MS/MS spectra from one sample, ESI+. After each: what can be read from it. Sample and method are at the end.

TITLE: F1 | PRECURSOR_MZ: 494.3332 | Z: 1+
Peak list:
• 67.0550	20.8 (C5H7+)
• 69.0707	14.4 (C5H9+)
• 81.0707	37.3 (C6H9+)
• 95.0862	34.4 (C7H11+)
• 121.1016	12.0 (C9H13+)
• 261.2216	12.2
• 279.2321	67.3
• 297.2431	100.0 (C18H33O3+)
• 298.2462	21.5
• 315.2542	16.0 (C18H35O4+)
Annotation: C24H48NO9+; most likely C24H44O9 as [M+NH4]+. No structure assigned. Observed at 1067 s.

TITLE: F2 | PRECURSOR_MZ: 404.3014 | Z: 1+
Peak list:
• 56.0504	15.3 (C3H6N+)
• 74.0609	57.4 (C3H8NO+)
• 81.0705	9.7 (C6H9+)
• 95.0860	9.3 (C7H11+)
• 102.0556	51.0 (C4H8NO2+)
• 120.0661	100.0 (C4H10NO3+)
• 368.2807	48.9 (C21H38NO4+)
• 369.2829	13.0
• 386.2314	19.2
• 386.2901	15.5
Annotation: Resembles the [M+H]+ spectrum of 3-hydroxytetradecanoyl homoserine (CCCCCCCCCCCC(O)CC(=O)NC(CCO)C(=O)O, m/z 346.2588); the precursor differs by +C3H6O. Likely C21H41NO6, observed as [M+H]+. The scaffold is a hypothesis. Observed at 1034 s.

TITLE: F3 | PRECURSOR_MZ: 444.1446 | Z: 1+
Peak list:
• 130.0656	48.0 (C9H8N+)
• 146.0606	40.5 (C9H8NO+)
• 158.0604	27.2 (C10H8NO+)
• 174.0556	90.4 (C10H8NO2+)
• 202.0503	100.0 (C11H8NO3+)
• 253.0870	42.5 (C16H13O3+)
• 281.0817	24.2 (C17H13O4+)
• 327.0877	39.9 (C18H15O6+)
• 370.1450	35.6 (C24H20NO3+)
• 444.1453	76.5 (precursor)
Annotation: C26H22NO6+; most likely C26H21NO6 as [M+H]+. No structure assigned. Observed at 1090 s.

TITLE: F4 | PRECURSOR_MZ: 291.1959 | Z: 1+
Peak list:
• 79.0550	19.0 (C6H7+)
• 81.0706	20.8 (C6H9+)
• 93.0706	26.8 (C7H9+)
• 95.0862	18.7 (C7H11+)
• 105.0706	25.0 (C8H9+)
• 119.0861	20.8 (C9H11+)
• 123.0810	20.4 (C8H11O+)
• 245.1909	17.1 (C17H25O+)
• 273.1857	65.5 (C18H25O2+)
• 291.1961	100.0 (precursor)
Annotation: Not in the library, but it fragments like 1,7,7-Trimethyl-1,2,3,3a,5a,6,7,8-Octahydrocyclopenta[c]pentalene-4-Carboxylic Acid (CC1CCC2C(C(=O)O)=CC3CC(C)(C)CC132) offset by +56.0262 = +C3H4O. That gives C18H26O3 ([M+H]+). The formula is firmer than the structure. Observed at 1061 s.

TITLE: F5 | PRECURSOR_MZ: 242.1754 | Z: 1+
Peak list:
• 57.0708	21.0 (C4H9+)
• 70.0660	85.0 (C4H8N+)
• 81.0343	34.4 (C5H5O+)
• 102.0924	21.4 (C5H12NO+)
• 116.0713	100.0 (C5H10NO2+)
• 189.1029	25.3
• 197.0970	18.8
• 207.1134	24.6
• 225.0914	16.4
• 225.1242	34.7
Annotation: C13H24NO3+; most likely C13H23NO3 as [M+H]+. No structure assigned. Likely class: Carboxylic acids and derivatives. Observed at 1052 s.
Candidates for C13H23NO3 [M+H]+, with the chance of each: 10% 1-octanoylpyrrolidine-2-carboxylic acid, CCCCCCCC(=O)N1CCCC1C(=O)O | 90% other

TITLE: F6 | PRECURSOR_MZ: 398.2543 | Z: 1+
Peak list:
• 60.0454	96.1 (C2H6NO+)
• 81.0706	28.8 (C6H9+)
• 91.0548	23.9 (C7H7+)
• 93.0705	37.3 (C7H9+)
• 95.0861	35.4 (C7H11+)
• 106.0506	100.0 (C3H8NO3+)
• 208.1333	26.3
• 275.2003	37.4
• 362.2326	32.7
• 380.2424	38.8
Annotation: Ion formula C21H36NO6+; adduct and structure open. Observed at 1076 s.

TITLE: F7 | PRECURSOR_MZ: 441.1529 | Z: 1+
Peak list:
• 157.0656	1.3
• 201.0528	7.7 (C10H10NaO3+)
• 216.0763	65.0 (C11H13NaO3+•)
• 217.0812	9.2
• 441.1534	100.0 (precursor)
Annotation: C22H26NaO8+; most likely C22H26O8 as [M+Na]+. No structure assigned. Observed at 1070 s.

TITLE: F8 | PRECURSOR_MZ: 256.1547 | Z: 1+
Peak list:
• 67.0551	31.9 (C5H7+)
• 74.0608	14.0 (C3H8NO+)
• 102.0554	12.4 (C4H8NO2+)
• 109.1019	24.2 (C8H13+)
• 142.1229	11.7 (C8H16NO+)
• 145.1017	12.1 (C11H13+)
• 210.1495	46.6 (C12H20NO2+)
• 211.1526	10.9
• 228.1599	10.1 (C12H22NO3+)
• 256.1547	100.0 (precursor)
Annotation: Ion formula C13H22NO4+; adduct and structure open. Likely class: Carboxylic acids and derivatives. Observed at 1091 s.

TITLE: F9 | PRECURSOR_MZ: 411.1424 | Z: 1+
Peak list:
• 74.0609	7.0
• 84.0814	3.7
• 102.0557	3.1
• 120.0661	8.7
• 126.0917	3.7
• 201.0534	10.8 (C10H10NaO3+)
• 216.0765	72.9 (C11H13NaO3+•)
• 217.0804	10.9
• 274.1652	2.2
• 411.1428	100.0 (precursor)
Annotation: C21H24NaO7+; most likely C21H24O7 as [M+Na]+. No structure assigned. Observed at 1081 s.
Candidates for C21H24O7 [M+Na]+, with the chance of each: 6% C=CCc1cc(OC)c(OC(C)C(O)c2cc(O)c3c(c2)OCO3)c(OC)c1 (in silico) | 3% C=CCc1cc(OC)c(OC(CO)C(=O)c2ccc(O)c(OC)c2)c(OC)c1 (in silico) | 3% C=CCc1cc(OC)c(OC(C)C(O)c2cc3c(cc2O)OCO3)c(OC)c1 (in silico) | 88% other

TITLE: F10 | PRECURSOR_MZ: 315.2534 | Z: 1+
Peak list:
• 67.0551	46.3 (C5H7+)
• 71.0863	25.9 (C5H11+)
• 81.0707	65.2 (C6H9+)
• 85.1020	22.4 (C6H13+)
• 93.0706	20.3 (C7H9+)
• 95.0862	56.3 (C7H11+)
• 99.0813	19.2 (C6H11O+)
• 113.0965	25.4 (C7H13O+)
• 279.2326	100.0 (C18H31O2+)
• 280.2346	18.5
Annotation: Ion formula C18H35O4+; adduct and structure open. Observed at 1067 s.

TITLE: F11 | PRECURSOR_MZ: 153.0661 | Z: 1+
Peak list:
• 80.0502	14.4 (C5H6N+)
• 98.0609	13.3 (C5H8NO+)
• 107.0609	8.1 (C6H7N2+)
• 108.0450	60.2 (C6H6NO+)
• 125.0715	27.5 (C6H9N2O+)
• 126.0555	100.0 (C6H8NO2+)
• 135.0556	14.5 (C7H7N2O+)
• 135.0920	15.0
• 136.0762	24.6
• 153.0657	25.5 (precursor)
Annotation: C7H9N2O2+; most likely C7H8N2O2 as [M+H]+. No structure assigned. Observed at 1040 s.

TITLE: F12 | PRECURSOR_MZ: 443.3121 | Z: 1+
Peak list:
• 73.0292	29.8 (C3H5O2+)
• 81.0705	22.1 (C6H9+)
• 83.0610	21.5 (C4H7N2+)
• 84.0452	65.4 (C4H6NO+)
• 102.0555	20.3 (C4H8NO2+)
• 129.0664	52.2 (C5H9N2O2+)
• 130.0503	100.0 (C5H8NO3+)
• 147.0768	36.3 (C5H11N2O3+)
• 279.2319	21.6
• 425.3021	22.8 (C23H41N2O5+)
Annotation: C23H43N2O6+; most likely C23H42N2O6 as [M+H]+. No structure assigned. Likely class: Carboxylic acids and derivatives. Observed at 1041 s.

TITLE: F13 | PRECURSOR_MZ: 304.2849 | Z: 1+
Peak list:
• 57.0707	3.5 (C4H9+)
• 70.0660	9.5
• 71.0861	1.7
• 88.0764	20.3
• 90.9776	1.5
• 102.0921	11.9
• 107.0498	9.7
• 242.2484	43.8 (C15H32NO+)
• 243.2517	10.2
• 304.2854	100.0 (precursor)
Annotation: Ion formula C17H38NO3+; adduct and structure open. Observed at 1078 s.

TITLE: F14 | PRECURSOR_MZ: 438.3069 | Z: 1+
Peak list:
• 69.0707	12.8 (C5H9+)
• 81.0705	10.0 (C6H9+)
• 83.0862	14.0 (C6H11+)
• 85.0290	12.3 (C4H5O2+)
• 107.0861	9.7 (C8H11+)
• 149.1328	11.0 (C11H17+)
• 205.1961	19.9 (C15H25+)
• 223.2062	19.4 (C15H27O+)
• 241.2168	100.0 (C15H29O2+)
• 242.2199	15.7
Annotation: C21H44NO8+; most likely C21H40O8 as [M+NH4]+. No structure assigned. Observed at 1073 s.

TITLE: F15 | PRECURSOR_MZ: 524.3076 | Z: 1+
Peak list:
• 85.0292	57.9 (C4H5O2+)
• 97.0293	18.7 (C5H5O2+)
• 101.0240	100.0 (C4H5O3+)
• 109.0288	13.1 (C6H5O2+)
• 119.0345	33.2 (C4H7O4+)
• 127.0396	34.6 (C6H7O3+)
• 145.0501	19.8 (C6H9O4+)
• 227.2011	50.4 (C14H27O2+)
• 245.0658	15.7 (C10H13O7+)
• 263.0776	37.8 (C10H15O8+)
Annotation: C24H46NO11+; most likely C24H42O11 as [M+NH4]+. No structure assigned. Likely class: Saccharolipids. Observed at 1042 s.

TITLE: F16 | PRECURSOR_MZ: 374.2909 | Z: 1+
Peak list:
• 60.0454	57.4 (C2H6NO+)
• 95.0861	20.8 (C7H11+)
• 278.2483	44.9 (C18H32NO+)
• 293.2114	41.3
• 296.2590	28.1 (C18H34NO2+)
• 311.2227	82.7 (C18H31O4+)
• 329.2326	28.2
• 356.2812	100.0 (C20H38NO4+)
• 357.2849	27.0
• 374.2913	77.9 (precursor)
Annotation: C20H40NO5+; most likely C20H39NO5 as [M+H]+. No structure assigned. Observed at 1080 s.

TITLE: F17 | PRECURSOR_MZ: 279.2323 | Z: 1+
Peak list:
• 67.0551	54.4 (C5H7+)
• 71.0864	18.2 (C5H11+)
• 81.0706	75.5 (C6H9+)
• 85.1019	21.9 (C6H13+)
• 93.0706	17.1 (C7H9+)
• 95.0862	63.7 (C7H11+)
• 109.1018	24.2 (C8H13+)
• 149.0237	41.9
• 219.0575	42.7
• 279.2325	100.0 (precursor)
Annotation: Ion formula C18H31O2+; adduct and structure open. Observed at 1078 s.

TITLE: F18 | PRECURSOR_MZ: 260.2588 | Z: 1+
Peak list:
• 57.0708	3.9 (C4H9+)
• 70.0660	7.3
• 71.0863	2.3 (C5H11+)
• 81.0342	1.1
• 88.0765	14.0
• 102.0922	3.2
• 106.0869	9.2
• 242.2483	6.4 (C15H32NO+)
• 243.2511	1.5
• 260.2591	100.0 (precursor)
Annotation: Ion formula C15H34NO2+; adduct and structure open. Likely class: Fatty Acyls. Observed at 1060 s.

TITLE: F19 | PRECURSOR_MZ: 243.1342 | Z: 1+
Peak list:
• 81.0341	19.0 (C5H5O+)
• 81.0708	14.7 (C6H9+)
• 91.0548	37.5 (C7H7+)
• 102.0920	43.3 (C5H12NO+)
• 165.1023	15.2 (C9H13N2O+)
• 189.1032	30.8 (C11H13N2O+)
• 207.1128	29.9
• 225.0907	14.8
• 225.1243	37.4 (C11H17N2O3+)
• 243.1346	100.0 (precursor)
Annotation: Ion formula C11H19N2O4+; adduct and structure open. Observed at 1041 s.

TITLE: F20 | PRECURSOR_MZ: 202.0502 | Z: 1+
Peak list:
• 130.0657	58.2 (C9H8N+)
• 131.0499	11.8 (C9H7O+)
• 132.0450	39.3 (C8H6NO+)
• 146.0605	73.9 (C9H8NO+)
• 157.0530	20.6 (C10H7NO+•)
• 158.0605	22.1 (C10H8NO+)
• 162.0767	20.4
• 174.0555	100.0 (C10H8NO2+)
• 175.0590	18.1
• 202.0502	15.5 (precursor)
Annotation: Ion formula C11H8NO3+; adduct and structure open. Observed at 1089 s.

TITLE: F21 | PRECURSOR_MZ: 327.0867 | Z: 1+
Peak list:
• 98.9849	27.8
• 223.0760	34.2 (C15H11O2+)
• 253.0866	100.0 (C16H13O3+)
• 254.0900	20.2
• 255.1024	36.8 (C16H15O3+)
• 267.0660	28.0 (C16H11O4+)
• 281.0816	51.5 (C17H13O4+)
• 282.0873	18.8
• 299.0922	90.2 (C17H15O5+)
• 327.0871	83.3 (precursor)
Annotation: Ion formula C18H15O6+; adduct and structure open. Observed at 1090 s.

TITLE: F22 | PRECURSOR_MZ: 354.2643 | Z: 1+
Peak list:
• 67.0549	38.9 (C5H7+)
• 69.0707	48.6 (C5H9+)
• 81.0706	86.2 (C6H9+)
• 93.0707	54.4 (C7H9+)
• 95.0863	48.6 (C7H11+)
• 103.0759	100.0 (C5H11O2+)
• 107.0860	33.1 (C8H11+)
• 277.2163	55.8
• 291.1962	64.2 (C18H27O3+)
• 295.2276	43.8 (C18H31O3+)
Annotation: Ion formula C20H36NO4+; adduct and structure open. Observed at 1065 s.

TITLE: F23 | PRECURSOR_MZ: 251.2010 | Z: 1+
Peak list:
• 67.0551	77.6 (C5H7+)
• 81.0343	48.1 (C5H5O+)
• 81.0707	74.4 (C6H9+)
• 95.0862	100.0 (C7H11+)
• 98.9850	56.1
• 109.1017	60.9 (C8H13+)
• 187.0876	35.2
• 215.0826	56.5
• 233.0935	58.8
• 251.2023	66.4 (precursor)
Annotation: Ion formula C16H27O2+; adduct and structure open. Observed at 1087 s.

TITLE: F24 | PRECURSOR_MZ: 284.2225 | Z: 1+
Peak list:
• 62.0609	27.9
• 67.0550	21.6 (C5H7+)
• 69.0706	20.9 (C5H9+)
• 81.0705	31.5 (C6H9+)
• 95.0863	100.0 (C7H11+)
• 106.0502	20.5
• 107.0859	20.3 (C8H11+)
• 109.1017	25.8 (C8H13+)
• 189.1129	28.3
• 203.1800	21.0 (C15H23+)
Annotation: Ion formula C16H30NO3+; adduct and structure open. Observed at 1074 s.

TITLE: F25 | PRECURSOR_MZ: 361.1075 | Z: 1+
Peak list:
• 69.0343	13.0 (C4H5O+)
• 290.0933	4.9
• 301.0859	4.1
• 317.0814	4.0
• 318.0890	10.5
• 329.0817	4.9 (C21H13O4+)
• 345.1562	3.7
• 346.0846	53.1 (C21H14O5+•)
• 347.0880	16.6
• 361.1082	100.0 (precursor)
Annotation: Ion formula C22H17O5+; adduct and structure open. Observed at 1049 s.
Candidates for C22H16O5 [M+H]+, with the chance of each: 12% latinone, COC1=CC(=O)c2cc(-c3ccccc3)c3cc(O)c(OC)cc3c2C1=O | 4% COc1ccc(C=C2c3cccc(O)c3C(=O)c3c(O)cccc32)cc1O | 84% other

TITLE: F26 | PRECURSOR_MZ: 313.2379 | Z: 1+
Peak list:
• 67.0551	24.7 (C5H7+)
• 71.0864	31.9 (C5H11+)
• 81.0707	19.5 (C6H9+)
• 93.0706	20.3 (C7H9+)
• 99.0812	30.0 (C6H11O+)
• 141.1277	44.8
• 277.2170	38.6 (C18H29O2+)
• 295.2276	100.0 (C18H31O3+)
• 296.2309	29.5
• 313.2385	22.7 (precursor)
Annotation: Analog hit: FA 18:2;O | [M+H]+ | delta +15.9949 | +O. So [M+H]+ of C18H32O4. The scaffold is a hypothesis. Observed at 1095 s.

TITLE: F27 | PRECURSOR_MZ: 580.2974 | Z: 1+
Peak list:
• 69.0343	92.5 (C4H5O+)
• 87.0448	16.6 (C4H7O2+)
• 155.0705	30.3 (C8H11O3+)
• 173.0821	8.5 (C8H13O4+)
• 259.1183	25.6 (C12H19O6+)
• 345.1556	20.5 (C16H25O8+)
• 363.1660	16.2 (C16H27O9+)
• 431.1931	8.5 (C20H31O10+)
• 449.2038	18.9 (C20H33O11+)
• 580.2975	100.0 (precursor)
Annotation: C26H46NO13+; most likely C26H42O13 as [M+NH4]+. No structure assigned. Observed at 1055 s.
Candidates for C26H42O13 [M+NH4]+, with the chance of each: 22% CCOC(=O)CC(C)OC(=O)CC(C)OC(=O)CC(C)OC(=O)CC(C)OC(=O)CC(C)OC(=O)CC(C)O (in silico) | 78% other

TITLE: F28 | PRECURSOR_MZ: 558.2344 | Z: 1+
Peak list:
• 137.0602	35.0 (C8H9O2+)
• 139.1116	2.1
• 197.0969	8.4 (C14H13O+)
• 207.0811	2.5
• 243.1006	3.0
• 255.1024	100.0 (C16H15O3+)
• 256.1063	21.8
• 379.1561	3.5
Annotation: C29H36NO10+; most likely C29H32O10 as [M+NH4]+. No structure assigned. Observed at 1033 s.

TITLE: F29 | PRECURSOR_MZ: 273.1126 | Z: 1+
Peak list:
• 91.0549	20.2 (C7H7+)
• 120.0661	31.2
• 121.0654	25.3 (C8H9O+)
• 133.0653	33.2 (C9H9O+)
• 137.0603	14.5 (C8H9O2+)
• 149.0603	19.0 (C9H9O2+)
• 181.0654	18.2 (C13H9O+)
• 213.0913	33.0 (C14H13O2+)
• 241.0872	25.1 (C15H13O3+)
• 273.1139	100.0 (precursor)
Annotation: C16H17O4+; most likely C16H16O4 as [M+H]+. No structure assigned. Likely class: Stilbenes. Observed at 1053 s.

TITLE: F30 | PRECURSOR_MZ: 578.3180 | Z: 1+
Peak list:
• 67.0549	10.7 (C5H7+)
• 81.0706	12.6 (C6H9+)
• 85.0290	9.9 (C4H5O2+)
• 93.0705	16.7 (C7H9+)
• 95.0864	33.3 (C7H11+)
• 121.1016	14.1 (C9H13+)
• 277.2173	35.8 (C18H29O2+)
• 295.2276	100.0 (C18H31O3+)
• 296.2315	21.0
• 543.2795	16.0
Annotation: C27H48NO12+; most likely C27H44O12 as [M+NH4]+. No structure assigned. Observed at 1048 s.

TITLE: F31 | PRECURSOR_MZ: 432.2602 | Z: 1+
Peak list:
• 60.0453	82.9 (C2H6NO+)
• 89.0603	29.9 (C4H9O2+)
• 106.0505	39.1 (C3H8NO3+)
• 120.0659	33.9 (C4H10NO3+)
• 194.1178	43.4 (C11H16NO2+)
• 212.1276	28.6
• 258.1346	100.0 (C12H20NO5+)
• 276.1449	57.8 (C12H22NO6+)
• 375.2110	30.0
• 415.2546	23.6
Annotation: C21H38NO8+; most likely C21H37NO8 as [M+H]+. No structure assigned. Likely class: Carboxylic acids and derivatives. Observed at 1093 s.

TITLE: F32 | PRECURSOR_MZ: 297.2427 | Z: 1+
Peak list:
• 67.0551	35.6 (C5H7+)
• 69.0707	34.5 (C5H9+)
• 81.0706	53.0 (C6H9+)
• 93.0706	28.6 (C7H9+)
• 95.0863	51.1 (C7H11+)
• 121.1018	29.9 (C9H13+)
• 261.2222	23.5 (C18H29O+)
• 279.2326	100.0 (C18H31O2+)
• 280.2360	28.9
• 297.2430	29.9 (precursor)
Annotation: Ion formula C18H33O3+; adduct and structure open. Observed at 1066 s.

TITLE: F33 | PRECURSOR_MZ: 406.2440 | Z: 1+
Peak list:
• 67.0549	20.5 (C5H7+)
• 83.0861	29.1 (C6H11+)
• 97.1019	59.1 (C7H13+)
• 109.1014	24.0 (C8H13+)
• 125.0966	44.9 (C8H13O+)
• 155.1069	24.0 (C9H15O2+)
• 173.1179	64.3 (C9H17O3+)
• 189.1126	100.0 (C9H17O4+)
• 335.2196	27.1
• 371.2060	24.0
Annotation: C19H36NO8+; most likely C19H32O8 as [M+NH4]+. No structure assigned. Observed at 1047 s.
Candidates for C19H32O8 [M+NH4]+, with the chance of each: 20% 9-(8-carboxyoctanoyloxymethoxy)-9-oxononanoic acid, O=C(O)CCCCCCCC(=O)OCOC(=O)CCCCCCCC(=O)O | 3% O=C(O)CCCCCCCC(=O)OC(CCCCCCCC(=O)O)C(=O)O (in silico) | 77% other

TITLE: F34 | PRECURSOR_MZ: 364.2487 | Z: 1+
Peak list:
• 60.0454	22.3 (C2H6NO+)
• 67.0551	17.9 (C5H7+)
• 79.0550	15.3 (C6H7+)
• 81.0707	30.2 (C6H9+)
• 91.0549	14.6 (C7H7+)
• 93.0706	20.3 (C7H9+)
• 106.0505	27.7 (C3H8NO3+)
• 275.2021	16.6
• 277.2173	23.1
• 364.2495	100.0 (precursor)
Annotation: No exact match. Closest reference: FA 18:3 amide of serine ([M+H]+ 366.2639), shifted by -2.0157 (-H2). So [M+H]+ of C21H33NO4. The scaffold is a hypothesis. Observed at 1086 s.

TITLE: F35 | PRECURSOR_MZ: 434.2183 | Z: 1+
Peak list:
• 105.0705	6.5 (C8H9+)
• 118.0422	4.3
• 124.0521	4.9
• 133.0653	13.0 (C9H9O+)
• 151.0395	17.2
• 165.0914	13.2 (C10H13O2+)
• 193.0865	100.0 (C11H13O3+)
• 194.0913	9.5
• 389.1606	20.8
• 390.1602	5.0
Annotation: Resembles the [M+CH3CN+H]+ spectrum of Fragransin B2 (COc1cc(C2OC(c3cc(OC)c(O)c(OC)c3)C(C)C2C)cc(OC)c1O, m/z 446.2173); the precursor differs by -C. So [M+CH3CN+H]+ of C21H28O7. Treat the relationship as a lead only. Observed at 1083 s.

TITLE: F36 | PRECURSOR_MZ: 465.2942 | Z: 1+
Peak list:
• 81.0708	4.4 (C6H9+)
• 95.0864	7.9 (C7H11+)
• 151.0482	7.8 (C5H8N2NaO2+)
• 152.0325	8.2 (C5H7NNaO3+)
• 169.0590	8.0 (C5H10N2NaO3+)
• 241.2170	19.9 (C15H29O2+)
• 287.2220	15.1
• 318.2419	10.6 (C18H33NNaO2+)
• 337.2371	10.7 (C18H34NaO4+)
• 465.2966	100.0 (precursor)
Annotation: C23H42N2NaO6+; most likely C23H42N2O6 as [M+Na]+. No structure assigned. Likely class: Carboxylic acids and derivatives. Observed at 1041 s.

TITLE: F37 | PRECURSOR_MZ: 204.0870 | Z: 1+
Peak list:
• 81.0343	28.2 (C5H5O+)
• 84.0452	75.0 (C4H6NO+)
• 85.0292	69.1 (C4H5O2+)
• 97.0292	57.7 (C5H5O2+)
• 109.0290	28.0 (C6H5O2+)
• 126.0554	100.0 (C6H8NO2+)
• 138.0555	32.6 (C7H8NO2+)
• 144.0659	34.5 (C6H10NO3+)
• 149.0238	85.9
• 187.0870	34.1
Annotation: Ion formula C8H14NO5+; adduct and structure open. Observed at 1050 s.

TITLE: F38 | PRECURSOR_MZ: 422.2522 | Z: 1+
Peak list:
• 128.0324	2.6 (C3H7NNaO3+)
• 317.2097	18.9 (C18H30NaO3+)
• 318.2137	4.6
• 335.2201	8.9 (C18H32NaO4+)
• 359.2262	1.2
• 360.2527	10.7 (C20H35NNaO3+)
• 361.2567	3.2
• 404.2420	9.6 (C21H35NNaO5+)
• 405.2462	2.9
• 422.2534	100.0 (precursor)
Annotation: C21H37NNaO6+; most likely C21H37NO6 as [M+Na]+. No structure assigned. Observed at 1083 s.

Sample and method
Source: Cyrtopodium glutiniferum
MS platform: Q Exactive Plus
Preparation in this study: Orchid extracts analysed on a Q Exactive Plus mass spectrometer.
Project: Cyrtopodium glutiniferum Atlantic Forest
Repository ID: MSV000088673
